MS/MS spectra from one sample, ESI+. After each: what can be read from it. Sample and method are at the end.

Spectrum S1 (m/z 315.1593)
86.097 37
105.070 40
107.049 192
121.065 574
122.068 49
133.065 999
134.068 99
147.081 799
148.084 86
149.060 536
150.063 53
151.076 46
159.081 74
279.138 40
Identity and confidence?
Composition C19H23O4+; not identified further. Class: Diarylheptanoids. Estimated probability 1.00. Elutes at 225 s.
Assigned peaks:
m/z 105.070 C8H9+
m/z 107.049 C7H7O+
m/z 121.065 C8H9O+
m/z 133.065 C9H9O+
m/z 147.081 C10H11O+
m/z 149.060 C9H9O2+
m/z 151.076 C9H11O2+
m/z 159.081 C11H11O+

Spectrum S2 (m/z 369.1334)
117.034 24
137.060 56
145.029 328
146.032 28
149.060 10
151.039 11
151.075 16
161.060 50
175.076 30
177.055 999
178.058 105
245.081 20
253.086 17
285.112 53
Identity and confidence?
curcumin, C21H20O6, [M+H]+, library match (level 2). SMILES COc1cc(C=CC(=O)CC(=O)C=Cc2ccc(O)c(OC)c2)ccc1O Ambiguous: COc1cc(C=CC(=O)C=C(O)C=Cc2ccc(O)c(OC)c2)ccc1O fits too. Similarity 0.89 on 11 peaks. Elutes at 233 s.
Assigned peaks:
m/z 117.034 C8H5O+
m/z 137.060 C8H9O2+
m/z 145.029 C9H5O2+
m/z 149.060 C9H9O2+
m/z 151.039 C8H7O3+
m/z 151.075 C9H11O2+
m/z 161.060 C10H9O2+
m/z 175.076 C11H11O2+
m/z 177.055 C10H9O3+
m/z 253.086 C16H13O3+
m/z 285.112 C17H17O4+

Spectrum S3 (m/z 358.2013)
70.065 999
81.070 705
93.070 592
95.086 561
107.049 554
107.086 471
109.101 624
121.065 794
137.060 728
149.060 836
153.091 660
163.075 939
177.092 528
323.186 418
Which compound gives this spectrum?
Tentative composition C21H28NO4+. Estimated probability 0.83. Elutes at 238 s.
Assigned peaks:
m/z 70.065 C4H8N+
m/z 81.070 C6H9+
m/z 93.070 C7H9+
m/z 95.086 C7H11+
m/z 107.049 C7H7O+
m/z 107.086 C8H11+
m/z 109.101 C8H13+
m/z 121.065 C8H9O+
m/z 137.060 C8H9O2+
m/z 149.060 C9H9O2+
m/z 153.091 C9H13O2+
m/z 163.075 C10H11O2+
m/z 177.092 C11H13O2+

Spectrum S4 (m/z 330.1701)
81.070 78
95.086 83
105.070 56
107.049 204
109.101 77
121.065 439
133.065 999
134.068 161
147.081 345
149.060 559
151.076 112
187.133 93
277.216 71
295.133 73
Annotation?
C19H24NO4+; most likely C19H20O4 as [M+NH4]+. No structure assigned. Estimated probability 0.99. Elutes at 252 s.
Assigned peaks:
m/z 81.070 C6H9+
m/z 95.086 C7H11+
m/z 105.070 C8H9+
m/z 107.049 C7H7O+
m/z 109.101 C8H13+
m/z 121.065 C8H9O+
m/z 133.065 C9H9O+
m/z 147.081 C10H11O+
m/z 149.060 C9H9O2+
m/z 151.076 C9H11O2+
m/z 187.133 C10H19O3+
m/z 295.133 C19H19O3+
Possible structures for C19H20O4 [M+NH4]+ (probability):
O=C(CCc1cccc(O)c1)CC(=O)CCc1cccc(O)c1 (in silico), p=0.19
not listed, p=0.81

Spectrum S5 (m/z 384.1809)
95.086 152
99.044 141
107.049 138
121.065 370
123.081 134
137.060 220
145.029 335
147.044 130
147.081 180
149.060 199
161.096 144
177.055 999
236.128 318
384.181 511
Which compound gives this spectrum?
Tentative composition C22H26NO5+. Estimated probability 0.80. Elutes at 239 s.
Assigned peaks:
m/z 95.086 C7H11+
m/z 99.044 C5H7O2+
m/z 107.049 C7H7O+
m/z 121.065 C8H9O+
m/z 123.081 C8H11O+
m/z 137.060 C8H9O2+
m/z 145.029 C9H5O2+
m/z 147.044 C9H7O2+
m/z 147.081 C10H11O+
m/z 149.060 C9H9O2+
m/z 161.096 C11H13O+
m/z 177.055 C10H9O3+
m/z 236.128 C13H18NO3+
m/z 384.181 C22H26NO5+ precursor

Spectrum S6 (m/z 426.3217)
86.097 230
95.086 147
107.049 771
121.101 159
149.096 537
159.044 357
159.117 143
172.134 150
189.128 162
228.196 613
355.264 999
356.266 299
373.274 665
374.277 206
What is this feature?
Composition C24H44NO5+; not identified further. Class: Steroids and steroid derivatives. Estimated probability 1.00. Elutes at 257 s.
Assigned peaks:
m/z 95.086 C7H11+
m/z 107.049 C7H7O+
m/z 121.101 C9H13+
m/z 149.096 C10H13O+
m/z 159.044 C10H7O2+
m/z 159.117 C12H15+
m/z 172.134 C9H18NO2+
m/z 189.128 C13H17O+
m/z 228.196 C13H26NO2+
m/z 355.264 C24H35O2+
m/z 373.274 C24H37O3+

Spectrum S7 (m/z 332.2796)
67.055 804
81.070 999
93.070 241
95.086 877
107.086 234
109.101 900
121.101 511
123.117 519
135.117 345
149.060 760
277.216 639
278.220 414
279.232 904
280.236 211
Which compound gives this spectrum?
C18H38NO4+; most likely C18H34O4 as [M+NH4]+. No structure assigned. Estimated probability 0.93. Elutes at 262 s.
Assigned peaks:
m/z 67.055 C5H7+
m/z 81.070 C6H9+
m/z 93.070 C7H9+
m/z 95.086 C7H11+
m/z 107.086 C8H11+
m/z 109.101 C8H13+
m/z 121.101 C9H13+
m/z 123.117 C9H15+
m/z 135.117 C10H15+
m/z 279.232 C18H31O2+

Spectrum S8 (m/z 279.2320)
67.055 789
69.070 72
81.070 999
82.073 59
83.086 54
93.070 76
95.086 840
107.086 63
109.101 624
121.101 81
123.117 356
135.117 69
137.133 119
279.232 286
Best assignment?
Composition C18H31O2+; not identified further. May be an in-source fragment. Estimated probability 1.00. Elutes at 261 s.
Assigned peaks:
m/z 67.055 C5H7+
m/z 69.070 C5H9+
m/z 81.070 C6H9+
m/z 83.086 C6H11+
m/z 93.070 C7H9+
m/z 95.086 C7H11+
m/z 107.086 C8H11+
m/z 109.101 C8H13+
m/z 121.101 C9H13+
m/z 123.117 C9H15+
m/z 135.117 C10H15+
m/z 137.133 C10H17+
m/z 279.232 C18H31O2+ precursor

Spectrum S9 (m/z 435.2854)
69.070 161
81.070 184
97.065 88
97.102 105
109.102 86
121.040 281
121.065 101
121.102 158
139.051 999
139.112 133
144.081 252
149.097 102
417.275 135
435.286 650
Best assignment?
Precursor ion composition C24H39N2O5+; no structure assigned. Elutes at 261 s.
Assigned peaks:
m/z 69.070 C5H9+
m/z 81.070 C6H9+
m/z 97.065 C6H9O+
m/z 97.102 C7H13+
m/z 109.102 C8H13+
m/z 121.040 C6H5N2O+
m/z 121.065 C8H9O+
m/z 121.102 C9H13+
m/z 139.051 C6H7N2O2+
m/z 139.112 C9H15O+
m/z 144.081 C10H10N+
m/z 149.097 C10H13O+
m/z 417.275 C24H37N2O4+
m/z 435.286 C24H39N2O5+ precursor

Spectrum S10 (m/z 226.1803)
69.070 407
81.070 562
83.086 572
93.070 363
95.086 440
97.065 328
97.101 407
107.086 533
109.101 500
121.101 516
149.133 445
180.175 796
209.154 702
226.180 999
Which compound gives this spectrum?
Composition C13H24NO2+; not identified further. Estimated probability 1.00. Elutes at 230 s.
Assigned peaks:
m/z 69.070 C5H9+
m/z 81.070 C6H9+
m/z 83.086 C6H11+
m/z 93.070 C7H9+
m/z 95.086 C7H11+
m/z 97.065 C6H9O+
m/z 97.101 C7H13+
m/z 107.086 C8H11+
m/z 109.101 C8H13+
m/z 121.101 C9H13+
m/z 149.133 C11H17+
m/z 180.175 C12H22N+
m/z 209.154 C13H21O2+
m/z 226.180 C13H24NO2+ precursor

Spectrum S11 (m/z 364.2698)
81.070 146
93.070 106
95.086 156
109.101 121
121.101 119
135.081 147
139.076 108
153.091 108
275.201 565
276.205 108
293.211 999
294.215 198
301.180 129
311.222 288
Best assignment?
C18H38NO6+; most likely C18H34O6 as [M+NH4]+. No structure assigned. Estimated probability 0.98. Elutes at 227 s.
Assigned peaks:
m/z 81.070 C6H9+
m/z 93.070 C7H9+
m/z 95.086 C7H11+
m/z 109.101 C8H13+
m/z 121.101 C9H13+
m/z 135.081 C9H11O+
m/z 139.076 C8H11O2+
m/z 153.091 C9H13O2+
m/z 275.201 C18H27O2+
m/z 293.211 C18H29O3+
m/z 311.222 C18H31O4+

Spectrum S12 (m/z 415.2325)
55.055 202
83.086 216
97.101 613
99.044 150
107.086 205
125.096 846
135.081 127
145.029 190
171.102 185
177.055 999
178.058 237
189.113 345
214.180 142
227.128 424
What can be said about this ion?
Composition C21H35O8+; not identified further. Estimated probability 0.94. Elutes at 244 s.
Assigned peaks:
m/z 55.055 C4H7+
m/z 83.086 C6H11+
m/z 97.101 C7H13+
m/z 99.044 C5H7O2+
m/z 107.086 C8H11+
m/z 125.096 C8H13O+
m/z 135.081 C9H11O+
m/z 145.029 C9H5O2+
m/z 171.102 C9H15O3+
m/z 177.055 C10H9O3+
m/z 189.113 C9H17O4+
m/z 227.128 C12H19O4+

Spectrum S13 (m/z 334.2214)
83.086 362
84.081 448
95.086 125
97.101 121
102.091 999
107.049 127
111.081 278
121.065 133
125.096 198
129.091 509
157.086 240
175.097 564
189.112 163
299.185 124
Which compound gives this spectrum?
Composition C16H32NO6+; not identified further. Estimated probability 0.99. Elutes at 251 s.
Assigned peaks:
m/z 83.086 C6H11+
m/z 95.086 C7H11+
m/z 97.101 C7H13+
m/z 107.049 C7H7O+
m/z 111.081 C7H11O+
m/z 121.065 C8H9O+
m/z 125.096 C8H13O+
m/z 129.091 C7H13O2+
m/z 157.086 C8H13O3+
m/z 175.097 C8H15O4+
m/z 189.112 C9H17O4+
m/z 299.185 C16H27O5+

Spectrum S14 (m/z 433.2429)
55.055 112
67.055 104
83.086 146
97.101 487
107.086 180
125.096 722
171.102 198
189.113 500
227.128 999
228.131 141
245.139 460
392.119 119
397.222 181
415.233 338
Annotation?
Tentative composition C21H37O9+. Elutes at 244 s.
Assigned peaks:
m/z 55.055 C4H7+
m/z 67.055 C5H7+
m/z 83.086 C6H11+
m/z 97.101 C7H13+
m/z 107.086 C8H11+
m/z 125.096 C8H13O+
m/z 171.102 C9H15O3+
m/z 189.113 C9H17O4+
m/z 227.128 C12H19O4+
m/z 245.139 C12H21O5+
m/z 397.222 C21H33O7+
m/z 415.233 C21H35O8+

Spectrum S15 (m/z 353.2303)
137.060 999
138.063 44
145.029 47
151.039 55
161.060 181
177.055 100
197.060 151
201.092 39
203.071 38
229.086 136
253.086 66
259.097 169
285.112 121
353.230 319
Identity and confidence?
C18H34NaO5+; most likely C18H34O5 as [M+Na]+. No structure assigned. Another ion of the same compound would help confirm this. Estimated probability 0.93. Elutes at 256 s.
Assigned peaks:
m/z 137.060 C8H9O2+
m/z 353.230 C18H34NaO5+ precursor

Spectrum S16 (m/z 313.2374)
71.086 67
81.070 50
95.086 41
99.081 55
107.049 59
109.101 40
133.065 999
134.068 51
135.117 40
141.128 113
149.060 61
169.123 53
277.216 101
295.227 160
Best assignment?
Composition C18H33O4+; not identified further. Estimated probability 1.00. Elutes at 253 s.
Assigned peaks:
m/z 71.086 C5H11+
m/z 81.070 C6H9+
m/z 95.086 C7H11+
m/z 99.081 C6H11O+
m/z 107.049 C7H7O+
m/z 133.065 C9H9O+
m/z 141.128 C9H17O+
m/z 149.060 C9H9O2+
m/z 169.123 C10H17O2+
m/z 277.216 C18H29O2+
m/z 295.227 C18H31O3+

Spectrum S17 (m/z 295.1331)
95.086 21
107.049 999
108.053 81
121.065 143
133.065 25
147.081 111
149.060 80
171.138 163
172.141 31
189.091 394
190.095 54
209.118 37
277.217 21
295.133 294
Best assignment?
Composition C19H19O3+; not identified further. Estimated probability 1.00. Elutes at 248 s.
Assigned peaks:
m/z 107.049 C7H7O+
m/z 121.065 C8H9O+
m/z 147.081 C10H11O+
m/z 149.060 C9H9O2+
m/z 189.091 C12H13O2+
m/z 295.133 C19H19O3+ precursor

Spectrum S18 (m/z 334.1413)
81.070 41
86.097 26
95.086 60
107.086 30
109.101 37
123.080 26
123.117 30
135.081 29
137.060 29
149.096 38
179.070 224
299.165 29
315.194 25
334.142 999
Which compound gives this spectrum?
Composition C19H21NNaO3+; not identified further. Another ion of the same compound would help confirm this. Estimated probability 0.97. Elutes at 238 s.
Assigned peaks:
m/z 81.070 C6H9+
m/z 86.097 C5H12N+
m/z 95.086 C7H11+
m/z 107.086 C8H11+
m/z 109.101 C8H13+
m/z 123.080 C8H11O+
m/z 123.117 C9H15+
m/z 135.081 C9H11O+
m/z 137.060 C8H9O2+
m/z 149.096 C10H13O+
m/z 179.070 C10H11O3+
m/z 334.142 C19H21NNaO3+ precursor

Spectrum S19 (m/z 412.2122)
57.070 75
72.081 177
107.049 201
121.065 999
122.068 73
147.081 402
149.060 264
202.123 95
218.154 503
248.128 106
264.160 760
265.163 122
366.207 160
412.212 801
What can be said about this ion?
Composition C24H30NO5+; not identified further. Estimated probability 0.99. Elutes at 255 s.
Assigned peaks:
m/z 57.070 C4H9+
m/z 72.081 C4H10N+
m/z 107.049 C7H7O+
m/z 121.065 C8H9O+
m/z 147.081 C10H11O+
m/z 149.060 C9H9O2+
m/z 202.123 C13H16NO+
m/z 218.154 C14H20NO+
m/z 248.128 C14H18NO3+
m/z 264.160 C15H22NO3+
m/z 366.207 C23H28NO3+
m/z 412.212 C24H30NO5+ precursor

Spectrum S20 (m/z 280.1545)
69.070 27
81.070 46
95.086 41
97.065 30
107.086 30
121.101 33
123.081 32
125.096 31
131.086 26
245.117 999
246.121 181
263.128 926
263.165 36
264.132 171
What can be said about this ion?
C15H22NO4+; most likely C15H18O4 as [M+NH4]+. No structure assigned. Estimated probability 0.98. Elutes at 237 s.
Assigned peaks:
m/z 81.070 C6H9+
m/z 95.086 C7H11+
m/z 245.117 C15H17O3+
m/z 263.128 C15H19O4+

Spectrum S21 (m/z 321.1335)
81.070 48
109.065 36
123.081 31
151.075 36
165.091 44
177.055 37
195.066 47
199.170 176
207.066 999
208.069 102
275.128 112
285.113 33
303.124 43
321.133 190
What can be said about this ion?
[M+H]+ of C17H20O6. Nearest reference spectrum mycophenolic acid, COc1c(C)c2c(c(O)c1CC=C(C)CCC(=O)O)C(=O)OC2; the fit is partial, so an isomer is as likely. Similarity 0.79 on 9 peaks. Elutes at 251 s.
Assigned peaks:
m/z 177.055 C10H9O3+
m/z 195.066 C10H11O4+
m/z 207.066 C11H11O4+
m/z 275.128 C16H19O4+
m/z 285.113 C17H17O4+
m/z 303.124 C17H19O5+
m/z 321.133 C17H21O6+ precursor

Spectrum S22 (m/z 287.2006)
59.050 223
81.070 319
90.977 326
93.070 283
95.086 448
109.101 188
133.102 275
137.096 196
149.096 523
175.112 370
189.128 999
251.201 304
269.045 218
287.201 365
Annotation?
Composition C19H27O2+; not identified further. Estimated probability 0.99. Elutes at 254 s.
Assigned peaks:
m/z 59.050 C3H7O+
m/z 81.070 C6H9+
m/z 93.070 C7H9+
m/z 95.086 C7H11+
m/z 109.101 C8H13+
m/z 133.102 C10H13+
m/z 137.096 C9H13O+
m/z 149.096 C10H13O+
m/z 175.112 C12H15O+
m/z 189.128 C13H17O+
m/z 287.201 C19H27O2+ precursor

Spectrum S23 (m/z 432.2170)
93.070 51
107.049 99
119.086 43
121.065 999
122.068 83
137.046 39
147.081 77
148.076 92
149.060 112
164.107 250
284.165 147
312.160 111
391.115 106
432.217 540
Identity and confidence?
Composition C27H30NO4+; not identified further. Estimated probability 0.96. Elutes at 262 s.
Assigned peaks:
m/z 93.070 C7H9+
m/z 107.049 C7H7O+
m/z 119.086 C9H11+
m/z 121.065 C8H9O+
m/z 147.081 C10H11O+
m/z 148.076 C9H10NO+
m/z 149.060 C9H9O2+
m/z 164.107 C10H14NO+
m/z 284.165 C18H22NO2+
m/z 312.160 C19H22NO3+
m/z 432.217 C27H30NO4+ precursor

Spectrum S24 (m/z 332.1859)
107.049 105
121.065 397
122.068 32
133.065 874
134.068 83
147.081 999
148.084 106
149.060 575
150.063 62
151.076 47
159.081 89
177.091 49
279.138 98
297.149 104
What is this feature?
C19H26NO4+; most likely C19H22O4 as [M+NH4]+. No structure assigned. Estimated probability 1.00. Elutes at 225 s.
Assigned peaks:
m/z 107.049 C7H7O+
m/z 121.065 C8H9O+
m/z 133.065 C9H9O+
m/z 147.081 C10H11O+
m/z 149.060 C9H9O2+
m/z 151.076 C9H11O2+
m/z 159.081 C11H11O+
m/z 177.091 C11H13O2+
m/z 279.138 C19H19O2+
m/z 297.149 C19H21O3+

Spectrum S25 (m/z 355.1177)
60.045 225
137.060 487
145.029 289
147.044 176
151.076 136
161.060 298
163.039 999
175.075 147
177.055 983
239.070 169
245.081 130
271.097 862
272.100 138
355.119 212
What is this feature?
C20H19O6+; most likely C20H18O6 as [M+H]+. No structure assigned. Estimated probability 0.97. Elutes at 261 s.
Assigned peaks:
m/z 137.060 C8H9O2+
m/z 145.029 C9H5O2+
m/z 147.044 C9H7O2+
m/z 151.076 C9H11O2+
m/z 161.060 C10H9O2+
m/z 163.039 C9H7O3+
m/z 175.075 C11H11O2+
m/z 177.055 C10H9O3+
m/z 239.070 C15H11O3+
m/z 245.081 C14H13O4+
m/z 271.097 C16H15O4+
m/z 355.119 C20H19O6+ precursor
Possible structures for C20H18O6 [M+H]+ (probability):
COc1cc(C=CC(=O)CC(=O)C=Cc2ccc(O)c(O)c2)ccc1O, p=0.45
COc1cc(C=CC(=O)CC(=O)C=Cc2c(O)cccc2O)ccc1O, p=0.05
not listed, p=0.50

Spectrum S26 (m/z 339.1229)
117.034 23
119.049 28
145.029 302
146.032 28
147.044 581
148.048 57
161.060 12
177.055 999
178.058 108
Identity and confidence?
Tentative: Demethoxycurcumin (C20H18O5, [M+H]+), COc1cc(C=CC(=O)CC(=O)C=Cc2ccc(O)cc2)ccc1O, or a close isomer. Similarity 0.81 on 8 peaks. Elutes at 231 s.
Assigned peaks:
m/z 117.034 C8H5O+
m/z 119.049 C8H7O+
m/z 145.029 C9H5O2+
m/z 147.044 C9H7O2+
m/z 161.060 C10H9O2+
m/z 177.055 C10H9O3+

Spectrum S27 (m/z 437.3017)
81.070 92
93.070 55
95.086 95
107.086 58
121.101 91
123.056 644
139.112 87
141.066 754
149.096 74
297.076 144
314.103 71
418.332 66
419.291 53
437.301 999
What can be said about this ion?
C24H41N2O5+; most likely C24H40N2O5 as [M+H]+. No structure assigned. Estimated probability 0.74. Elutes at 247 s.
Assigned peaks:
m/z 81.070 C6H9+
m/z 93.070 C7H9+
m/z 95.086 C7H11+
m/z 107.086 C8H11+
m/z 121.101 C9H13+
m/z 123.056 C6H7N2O+
m/z 139.112 C9H15O+
m/z 141.066 C6H9N2O2+
m/z 149.096 C10H13O+
m/z 419.291 C24H39N2O4+
m/z 437.301 C24H41N2O5+ precursor

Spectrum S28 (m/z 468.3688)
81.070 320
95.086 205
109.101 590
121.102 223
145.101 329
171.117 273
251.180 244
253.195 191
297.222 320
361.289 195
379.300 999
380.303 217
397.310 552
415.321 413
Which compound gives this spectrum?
C27H50NO5+; most likely C27H46O5 as [M+NH4]+. No structure assigned. Estimated probability 0.95. Elutes at 247 s.
Assigned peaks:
m/z 81.070 C6H9+
m/z 95.086 C7H11+
m/z 109.101 C8H13+
m/z 121.102 C9H13+
m/z 145.101 C11H13+
m/z 171.117 C13H15+
m/z 251.180 C19H23+
m/z 253.195 C19H25+
m/z 379.300 C27H39O+
m/z 397.310 C27H41O2+
m/z 415.321 C27H43O3+

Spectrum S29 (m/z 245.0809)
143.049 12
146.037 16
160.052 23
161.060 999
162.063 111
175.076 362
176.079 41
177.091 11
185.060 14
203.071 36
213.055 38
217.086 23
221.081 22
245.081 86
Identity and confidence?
Composition C14H13O4+; not identified further. Estimated probability 1.00. Elutes at 235 s.
Assigned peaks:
m/z 161.060 C10H9O2+
m/z 175.076 C11H11O2+
m/z 245.081 C14H13O4+ precursor
Possible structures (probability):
COc1cc(C=CC2CC(O)=CC(=O)O2)ccc1O as [M+H-H2O]+, p=0.09
COc1ccc(C=Cc2cc(=O)cc(O)o2)cc1 as [M+H]+ (in silico), p=0.04
not listed, p=0.87

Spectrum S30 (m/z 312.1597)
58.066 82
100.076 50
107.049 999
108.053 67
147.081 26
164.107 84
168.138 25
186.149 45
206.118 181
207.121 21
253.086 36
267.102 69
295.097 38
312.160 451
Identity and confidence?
Composition C19H22NO3+; not identified further. Estimated probability 0.98. Elutes at 227 s.
Assigned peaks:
m/z 58.066 C3H8N+
m/z 100.076 C5H10NO+
m/z 107.049 C7H7O+
m/z 164.107 C10H14NO+
m/z 206.118 C12H16NO2+
m/z 267.102 C17H15O3+
m/z 312.160 C19H22NO3+ precursor

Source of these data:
Organism: Homo sapiens
Instrument: Q Exactive
Study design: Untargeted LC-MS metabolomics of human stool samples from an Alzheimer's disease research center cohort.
Material: stool
Dataset: U19 Stanford ADRC Samples
